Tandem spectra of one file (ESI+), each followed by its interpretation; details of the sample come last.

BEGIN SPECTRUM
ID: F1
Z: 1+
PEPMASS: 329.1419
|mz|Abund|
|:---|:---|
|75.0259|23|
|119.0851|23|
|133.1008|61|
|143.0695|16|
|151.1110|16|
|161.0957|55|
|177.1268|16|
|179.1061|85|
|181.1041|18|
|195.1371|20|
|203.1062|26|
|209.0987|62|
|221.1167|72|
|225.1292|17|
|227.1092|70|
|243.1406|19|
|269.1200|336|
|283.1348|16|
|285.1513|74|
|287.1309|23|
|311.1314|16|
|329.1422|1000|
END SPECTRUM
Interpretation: Level 4: C16H24O5S | [M+H]+. tR 185 s.
Peak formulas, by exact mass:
- 75.0259 = C3H7S+
- 119.0851 = C9H11+
- 133.1008 = C10H13+
- 143.0695 = C7H11O3+
- 151.1110 = C10H15O+
- 161.0957 = C11H13O+
- 177.1268 = C12H17O+
- 179.1061 = C11H15O2+
- 181.1041 = C11H17S+
- 195.1371 = C12H19O2+
- 203.1062 = C13H15O2+
- 209.0987 = C12H17OS+
- 221.1167 = C13H17O3+
- 225.1292 = C13H21OS+
- 227.1092 = C12H19O2S+
- 243.1406 = C13H23O2S+ (loss of C3H2O3)
- 269.1200 = C14H21O3S+ (loss of C2H4O2)
- 283.1348 = C15H23O3S+ (loss of CH2O2)
- 285.1513 = C15H25O3S+ (loss of CO2)
- 287.1309 = C14H23O4S+ (loss of C2H2O)
- 329.1422 = C16H25O5S+ precursor

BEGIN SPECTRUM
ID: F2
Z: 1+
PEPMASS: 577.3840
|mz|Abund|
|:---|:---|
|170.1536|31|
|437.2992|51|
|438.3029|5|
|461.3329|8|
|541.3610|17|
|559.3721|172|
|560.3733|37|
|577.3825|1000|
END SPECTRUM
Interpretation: Ion formula probably C32H53N2O7+. tR 407 s.
Peak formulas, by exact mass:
- 170.1536 = C10H20NO+
- 437.2992 = C24H41N2O5+
- 541.3610 = C32H49N2O5+ (loss of 2 H2O)
- 559.3721 = C32H51N2O6+ (loss of H2O)
- 577.3825 = C32H53N2O7+ precursor

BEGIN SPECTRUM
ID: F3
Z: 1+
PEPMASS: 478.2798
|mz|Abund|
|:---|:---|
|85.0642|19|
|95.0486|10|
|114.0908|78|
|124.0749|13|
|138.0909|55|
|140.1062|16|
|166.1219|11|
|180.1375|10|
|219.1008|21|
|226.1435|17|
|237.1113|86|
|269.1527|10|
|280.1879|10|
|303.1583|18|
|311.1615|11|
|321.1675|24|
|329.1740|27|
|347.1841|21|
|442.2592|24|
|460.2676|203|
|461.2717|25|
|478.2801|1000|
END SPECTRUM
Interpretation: The ion is C26H40NO7+. tR 228 s.
Peak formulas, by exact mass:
- 85.0642 = C5H9O+
- 95.0486 = C6H7O+
- 114.0908 = C6H12NO+
- 124.0749 = C7H10NO+
- 138.0909 = C8H12NO+
- 140.1062 = C8H14NO+
- 166.1219 = C10H16NO+
- 180.1375 = C11H18NO+
- 219.1008 = C13H15O3+
- 226.1435 = C12H20NO3+
- 237.1113 = C13H17O4+
- 269.1527 = C18H21O2+
- 303.1583 = C18H23O4+
- 321.1675 = C18H25O5+
- 329.1740 = C20H25O4+
- 347.1841 = C20H27O5+
- 460.2676 = C26H38NO6+ (loss of H2O)
- 478.2801 = C26H40NO7+ precursor

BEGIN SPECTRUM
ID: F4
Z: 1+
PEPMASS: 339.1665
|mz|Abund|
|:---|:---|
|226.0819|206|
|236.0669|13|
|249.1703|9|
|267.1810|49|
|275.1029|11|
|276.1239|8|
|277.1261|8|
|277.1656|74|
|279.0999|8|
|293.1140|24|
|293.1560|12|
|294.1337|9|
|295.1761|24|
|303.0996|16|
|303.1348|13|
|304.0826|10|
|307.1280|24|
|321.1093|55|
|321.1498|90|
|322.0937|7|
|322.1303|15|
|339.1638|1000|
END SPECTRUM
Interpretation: No annotation. tR 136 s.

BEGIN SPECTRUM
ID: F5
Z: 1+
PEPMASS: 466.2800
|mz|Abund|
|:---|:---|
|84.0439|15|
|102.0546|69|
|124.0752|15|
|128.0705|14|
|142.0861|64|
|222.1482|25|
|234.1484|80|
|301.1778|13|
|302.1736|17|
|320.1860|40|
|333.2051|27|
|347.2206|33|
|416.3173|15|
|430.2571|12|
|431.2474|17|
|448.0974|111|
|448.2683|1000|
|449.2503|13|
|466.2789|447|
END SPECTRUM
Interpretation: Ion formula probably C25H40NO7+. tR 398 s.
Peak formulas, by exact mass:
- 102.0546 = C4H8NO2+
- 142.0861 = C7H12NO2+
- 234.1484 = C14H20NO2+
- 448.2683 = C25H38NO6+ (loss of H2O)
- 466.2789 = C25H40NO7+ precursor

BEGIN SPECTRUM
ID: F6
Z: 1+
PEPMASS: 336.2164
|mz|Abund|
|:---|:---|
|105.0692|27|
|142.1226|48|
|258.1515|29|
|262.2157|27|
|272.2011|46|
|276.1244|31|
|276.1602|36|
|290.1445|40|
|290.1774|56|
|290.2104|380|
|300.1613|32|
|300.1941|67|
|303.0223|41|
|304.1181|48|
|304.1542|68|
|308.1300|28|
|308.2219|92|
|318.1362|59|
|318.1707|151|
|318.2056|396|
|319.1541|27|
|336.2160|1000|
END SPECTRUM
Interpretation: The ion is C19H30NO4+. tR 360 s.
Peak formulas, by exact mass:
- 105.0692 = C8H9+
- 142.1226 = C8H16NO+
- 262.2157 = C17H28NO+ (loss of C2H2O3)
- 290.2104 = C18H28NO2+ (loss of CH2O2)
- 300.1941 = C19H26NO2+ (loss of 2 H2O)
- 308.2219 = C18H30NO3+ (loss of CO)
- 318.2056 = C19H28NO3+ (loss of H2O)
- 336.2160 = C19H30NO4+ precursor

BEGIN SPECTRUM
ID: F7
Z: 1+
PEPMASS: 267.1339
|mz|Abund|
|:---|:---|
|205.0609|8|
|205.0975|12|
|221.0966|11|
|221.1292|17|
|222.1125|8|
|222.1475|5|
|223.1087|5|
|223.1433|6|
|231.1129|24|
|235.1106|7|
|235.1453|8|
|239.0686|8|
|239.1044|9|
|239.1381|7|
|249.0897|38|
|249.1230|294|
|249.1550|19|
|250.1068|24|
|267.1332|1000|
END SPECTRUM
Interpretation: The ion is C13H19N2O4+. tR 145 s.
Peak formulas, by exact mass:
- 205.0975 = C11H13N2O2+ (loss of C2H6O2)
- 231.1129 = C13H15N2O2+ (loss of 2 H2O)
- 249.1230 = C13H17N2O3+ (loss of H2O)
- 250.1068 = C13H16NO4+ (loss of NH3)
- 267.1332 = C13H19N2O4+ precursor

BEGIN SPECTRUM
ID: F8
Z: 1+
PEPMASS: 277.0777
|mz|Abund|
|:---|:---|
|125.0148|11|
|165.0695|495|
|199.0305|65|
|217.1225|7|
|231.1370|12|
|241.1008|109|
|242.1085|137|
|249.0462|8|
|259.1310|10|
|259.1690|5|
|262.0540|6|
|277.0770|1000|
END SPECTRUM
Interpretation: The ion is C19H14Cl+. Class: Triphenyl compounds. tR 404 s.
Peak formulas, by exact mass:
- 165.0695 = C13H9+
- 199.0305 = C13H8Cl+ (loss of C6H6)
- 241.1008 = C19H13+ (loss of HCl)
- 242.1085 = C19H14+•
- 277.0770 = C19H14Cl+ precursor

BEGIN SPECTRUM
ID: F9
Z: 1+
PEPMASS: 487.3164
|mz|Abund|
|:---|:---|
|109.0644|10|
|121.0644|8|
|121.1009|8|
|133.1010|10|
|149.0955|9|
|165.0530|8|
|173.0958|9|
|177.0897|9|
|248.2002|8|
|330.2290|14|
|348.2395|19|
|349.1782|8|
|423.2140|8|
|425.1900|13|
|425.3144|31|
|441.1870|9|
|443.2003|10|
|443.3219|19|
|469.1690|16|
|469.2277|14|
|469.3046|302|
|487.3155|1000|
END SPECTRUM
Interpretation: Ion C28H43N2O5+, likely [M+H]+ of C28H42N2O5; structure open. tR 364 s.
Peak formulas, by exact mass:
- 425.3144 = C27H41N2O2+ (loss of CH2O3)
- 469.3046 = C28H41N2O4+ (loss of H2O)
- 487.3155 = C28H43N2O5+ precursor

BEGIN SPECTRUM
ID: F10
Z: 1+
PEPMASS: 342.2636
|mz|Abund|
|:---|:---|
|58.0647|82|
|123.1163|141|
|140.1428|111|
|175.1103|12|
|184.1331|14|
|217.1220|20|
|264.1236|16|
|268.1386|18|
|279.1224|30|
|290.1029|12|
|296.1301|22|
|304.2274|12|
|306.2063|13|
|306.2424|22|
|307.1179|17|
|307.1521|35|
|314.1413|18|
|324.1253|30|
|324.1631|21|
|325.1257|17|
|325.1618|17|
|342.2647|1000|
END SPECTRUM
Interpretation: The ion is C19H36NO4+. Class: Fatty Acyls. tR 308 s.
Peak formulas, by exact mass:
- 58.0647 = C3H8N+
- 123.1163 = C9H15+
- 140.1428 = C9H18N+
- 175.1103 = C12H15O+
- 184.1331 = C10H18NO2+
- 306.2424 = C19H32NO2+ (loss of 2 H2O)
- 342.2647 = C19H36NO4+ precursor

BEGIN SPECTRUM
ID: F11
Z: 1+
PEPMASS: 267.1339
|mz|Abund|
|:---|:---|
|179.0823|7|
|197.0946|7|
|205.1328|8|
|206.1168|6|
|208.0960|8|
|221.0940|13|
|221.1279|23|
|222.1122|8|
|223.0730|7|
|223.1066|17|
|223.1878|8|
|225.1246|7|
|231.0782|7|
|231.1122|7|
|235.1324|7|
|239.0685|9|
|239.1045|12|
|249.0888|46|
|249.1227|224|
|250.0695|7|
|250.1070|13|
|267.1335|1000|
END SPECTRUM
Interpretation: The ion is C13H19N2O4+. tR 112 s.
Peak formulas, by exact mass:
- 221.1279 = C12H17N2O2+ (loss of CH2O2)
- 223.1066 = C11H15N2O3+ (loss of C2H4O)
- 249.1227 = C13H17N2O3+ (loss of H2O)
- 250.1070 = C13H16NO4+ (loss of NH3)
- 267.1335 = C13H19N2O4+ precursor

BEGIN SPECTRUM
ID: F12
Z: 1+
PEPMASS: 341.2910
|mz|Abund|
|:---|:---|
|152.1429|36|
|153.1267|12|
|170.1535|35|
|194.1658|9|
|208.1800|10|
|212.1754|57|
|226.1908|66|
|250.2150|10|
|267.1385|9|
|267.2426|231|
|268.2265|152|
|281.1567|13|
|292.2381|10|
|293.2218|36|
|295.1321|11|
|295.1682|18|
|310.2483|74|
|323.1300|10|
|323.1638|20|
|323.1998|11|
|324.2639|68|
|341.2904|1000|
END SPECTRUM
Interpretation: Ion C18H37N4O2+, likely [M+H]+ of C18H36N4O2; structure open. tR 372 s.
Peak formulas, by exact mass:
- 152.1429 = C10H18N+
- 153.1267 = C10H17O+
- 170.1535 = C10H20NO+
- 208.1800 = C12H22N3+
- 212.1754 = C11H22N3O+
- 226.1908 = C12H24N3O+
- 250.2150 = C16H28NO+ (loss of C2H9N3O)
- 267.2426 = C16H31N2O+ (loss of C2H6N2O)
- 268.2265 = C16H30NO2+ (loss of C2H7N3)
- 292.2381 = C17H30N3O+ (loss of CH7NO)
- 310.2483 = C17H32N3O2+ (loss of CH5N)
- 324.2639 = C18H34N3O2+ (loss of NH3)
- 341.2904 = C18H37N4O2+ precursor

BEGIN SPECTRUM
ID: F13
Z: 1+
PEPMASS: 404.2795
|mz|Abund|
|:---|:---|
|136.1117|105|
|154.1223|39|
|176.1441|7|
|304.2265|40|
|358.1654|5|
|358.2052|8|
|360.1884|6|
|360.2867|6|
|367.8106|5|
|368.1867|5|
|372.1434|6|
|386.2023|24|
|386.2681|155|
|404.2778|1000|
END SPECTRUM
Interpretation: The ion is C24H38NO4+. tR 400 s.
Peak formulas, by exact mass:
- 136.1117 = C9H14N+
- 154.1223 = C9H16NO+
- 304.2265 = C19H30NO2+
- 386.2681 = C24H36NO3+ (loss of H2O)
- 404.2778 = C24H38NO4+ precursor

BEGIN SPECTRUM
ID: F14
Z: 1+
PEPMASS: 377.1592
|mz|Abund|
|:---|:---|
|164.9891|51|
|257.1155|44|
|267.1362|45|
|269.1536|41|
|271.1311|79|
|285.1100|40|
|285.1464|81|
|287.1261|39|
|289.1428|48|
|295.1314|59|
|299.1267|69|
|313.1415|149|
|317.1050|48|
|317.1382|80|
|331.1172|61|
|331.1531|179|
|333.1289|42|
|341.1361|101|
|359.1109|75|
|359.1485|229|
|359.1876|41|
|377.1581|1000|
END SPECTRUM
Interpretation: Ion C20H25O7+, likely [M+H]+ of C20H24O7; structure open. tR 277 s.
Peak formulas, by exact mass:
- 257.1155 = C16H17O3+
- 267.1362 = C18H19O2+
- 269.1536 = C18H21O2+
- 271.1311 = C17H19O3+
- 287.1261 = C17H19O4+ (loss of C3H6O3)
- 289.1428 = C17H21O4+ (loss of C3H4O3)
- 295.1314 = C19H19O3+ (loss of CH6O4)
- 299.1267 = C18H19O4+ (loss of C2H6O3)
- 313.1415 = C19H21O4+ (loss of CH2O2 + H2O)
- 317.1382 = C18H21O5+ (loss of C2H4O2)
- 331.1172 = C18H19O6+ (loss of C2H6O)
- 331.1531 = C19H23O5+ (loss of CH2O2)
- 341.1361 = C20H21O5+ (loss of 2 H2O)
- 359.1485 = C20H23O6+ (loss of H2O)
- 377.1581 = C20H25O7+ precursor

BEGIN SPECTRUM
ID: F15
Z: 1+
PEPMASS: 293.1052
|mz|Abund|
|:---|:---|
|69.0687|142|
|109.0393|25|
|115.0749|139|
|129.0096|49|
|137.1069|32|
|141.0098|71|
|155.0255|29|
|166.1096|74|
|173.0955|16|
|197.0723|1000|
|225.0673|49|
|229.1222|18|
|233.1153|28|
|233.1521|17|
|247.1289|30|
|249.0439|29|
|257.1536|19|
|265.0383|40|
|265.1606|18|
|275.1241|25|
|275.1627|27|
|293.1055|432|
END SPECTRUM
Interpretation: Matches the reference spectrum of Climbazole. Formula C15H17ClN2O2, ion [M+H]+, structure c1nccn1C(Oc1ccc(Cl)cc1)C(=O)C(C)(C)C. (Benzenoids > Phenol ethers). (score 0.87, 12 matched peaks). tR 374 s.
Peak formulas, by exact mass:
- 69.0687 = C5H9+
- 109.0393 = C5H5N2O+
- 115.0749 = C6H11O2+
- 129.0096 = C6H6ClO+
- 137.1069 = C8H13N2+
- 141.0098 = C7H6ClO+
- 155.0255 = C8H8ClO+
- 197.0723 = C11H14ClO+ (loss of C4H4N2O)
- 225.0673 = C12H14ClO2+ (loss of C3H4N2)
- 293.1055 = C15H18ClN2O2+ precursor

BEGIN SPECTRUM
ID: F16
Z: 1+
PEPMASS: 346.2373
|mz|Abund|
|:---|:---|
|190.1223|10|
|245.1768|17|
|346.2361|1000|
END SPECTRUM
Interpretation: The ion is C21H32NO3+. tR 247 s.
Peak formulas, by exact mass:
- 190.1223 = C12H16NO+
- 245.1768 = C16H23NO+•
- 346.2361 = C21H32NO3+ precursor

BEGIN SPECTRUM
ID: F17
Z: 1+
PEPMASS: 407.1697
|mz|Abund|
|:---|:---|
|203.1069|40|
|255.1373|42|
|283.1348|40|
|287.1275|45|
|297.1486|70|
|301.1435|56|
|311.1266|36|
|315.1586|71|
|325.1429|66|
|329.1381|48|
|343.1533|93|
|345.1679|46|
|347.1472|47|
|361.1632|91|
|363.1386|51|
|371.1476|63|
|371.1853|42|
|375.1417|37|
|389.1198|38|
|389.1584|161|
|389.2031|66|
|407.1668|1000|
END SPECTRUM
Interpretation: Ion C21H27O8+, likely [M+H]+ of C21H26O8; structure open. tR 308 s.
Peak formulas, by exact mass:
- 203.1069 = C13H15O2+
- 255.1373 = C17H19O2+
- 287.1275 = C17H19O4+
- 297.1486 = C19H21O3+
- 301.1435 = C18H21O4+
- 311.1266 = C19H19O4+ (loss of C2H8O4)
- 315.1586 = C19H23O4+ (loss of C2H4O4)
- 325.1429 = C20H21O4+ (loss of CH6O4)
- 329.1381 = C19H21O5+ (loss of C2H6O3)
- 343.1533 = C20H23O5+ (loss of CH2O2 + H2O)
- 345.1679 = C20H25O5+ (loss of CH2O3)
- 347.1472 = C19H23O6+ (loss of C2H4O2)
- 361.1632 = C20H25O6+ (loss of CH2O2)
- 371.1476 = C21H23O6+ (loss of 2 H2O)
- 375.1417 = C20H23O7+ (loss of CH4O)
- 389.1584 = C21H25O7+ (loss of H2O)
- 407.1668 = C21H27O8+ precursor

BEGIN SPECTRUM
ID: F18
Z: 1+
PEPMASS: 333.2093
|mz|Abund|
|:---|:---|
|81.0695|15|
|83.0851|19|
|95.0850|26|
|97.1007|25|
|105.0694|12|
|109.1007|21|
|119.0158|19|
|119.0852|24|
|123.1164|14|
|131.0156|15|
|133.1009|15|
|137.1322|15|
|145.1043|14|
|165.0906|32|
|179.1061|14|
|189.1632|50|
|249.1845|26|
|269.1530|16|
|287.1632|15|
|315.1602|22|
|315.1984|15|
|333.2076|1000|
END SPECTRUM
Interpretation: Best formula C17H32O4S as [M+H]+; not identified further. tR 302 s.
Peak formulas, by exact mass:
- 81.0695 = C6H9+
- 83.0851 = C6H11+
- 95.0850 = C7H11+
- 97.1007 = C7H13+
- 105.0694 = C8H9+
- 109.1007 = C8H13+
- 119.0158 = C4H7O2S+
- 119.0852 = C9H11+
- 123.1164 = C9H15+
- 131.0156 = C5H7O2S+
- 133.1009 = C10H13+
- 137.1322 = C10H17+
- 145.1043 = C8H17S+
- 165.0906 = C10H13O2+
- 179.1061 = C11H15O2+
- 189.1632 = C14H21+
- 249.1845 = C16H25O2+ (loss of CH8O2S)
- 315.1984 = C17H31O3S+ (loss of H2O)
- 333.2076 = C17H33O4S+ precursor

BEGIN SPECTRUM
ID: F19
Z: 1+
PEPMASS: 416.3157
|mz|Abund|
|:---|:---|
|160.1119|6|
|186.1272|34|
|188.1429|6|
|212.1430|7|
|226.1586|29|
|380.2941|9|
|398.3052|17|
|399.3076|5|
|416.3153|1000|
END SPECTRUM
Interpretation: The ion is C26H42NO3+. tR 320 s.
Peak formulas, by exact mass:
- 160.1119 = C11H14N+
- 186.1272 = C13H16N+
- 188.1429 = C13H18N+
- 212.1430 = C15H18N+
- 226.1586 = C16H20N+
- 380.2941 = C26H38NO+ (loss of 2 H2O)
- 398.3052 = C26H40NO2+ (loss of H2O)
- 416.3153 = C26H42NO3+ precursor

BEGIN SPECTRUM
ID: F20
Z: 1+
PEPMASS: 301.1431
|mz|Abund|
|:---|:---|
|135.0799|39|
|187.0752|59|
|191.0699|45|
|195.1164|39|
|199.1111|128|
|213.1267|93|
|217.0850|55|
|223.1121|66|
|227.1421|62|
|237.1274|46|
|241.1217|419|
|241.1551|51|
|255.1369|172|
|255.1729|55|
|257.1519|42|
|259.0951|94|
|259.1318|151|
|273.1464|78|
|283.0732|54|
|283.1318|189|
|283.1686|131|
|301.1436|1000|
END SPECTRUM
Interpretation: The ion is C18H21O4+. tR 366 s.
Peak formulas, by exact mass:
- 135.0799 = C9H11O+
- 187.0752 = C12H11O2+
- 191.0699 = C11H11O3+
- 195.1164 = C15H15+
- 199.1111 = C14H15O+
- 213.1267 = C15H17O+ (loss of C3H4O3)
- 217.0850 = C13H13O3+ (loss of C5H8O)
- 227.1421 = C16H19O+ (loss of C2H2O3)
- 237.1274 = C17H17O+ (loss of CH2O2 + H2O)
- 241.1217 = C16H17O2+ (loss of C2H4O2)
- 255.1369 = C17H19O2+ (loss of CH2O2)
- 257.1519 = C17H21O2+ (loss of CO2)
- 259.0951 = C15H15O4+ (loss of C3H6)
- 259.1318 = C16H19O3+ (loss of C2H2O)
- 283.1318 = C18H19O3+ (loss of H2O)
- 301.1436 = C18H21O4+ precursor

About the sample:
Source given for the study: environmental samples
Instrument: LTQ Orbitrap Elite
Preparation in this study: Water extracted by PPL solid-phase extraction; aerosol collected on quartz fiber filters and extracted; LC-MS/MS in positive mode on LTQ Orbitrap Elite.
Run details: material: seawater or river water; latitude and longitude as deposited: 32.87 N, 117.26 W; method: LC-MS/MS positive mode, LTQ Orbitrap Elite; setting: pier ocean water; extract: PPL solid-phase extraction
Data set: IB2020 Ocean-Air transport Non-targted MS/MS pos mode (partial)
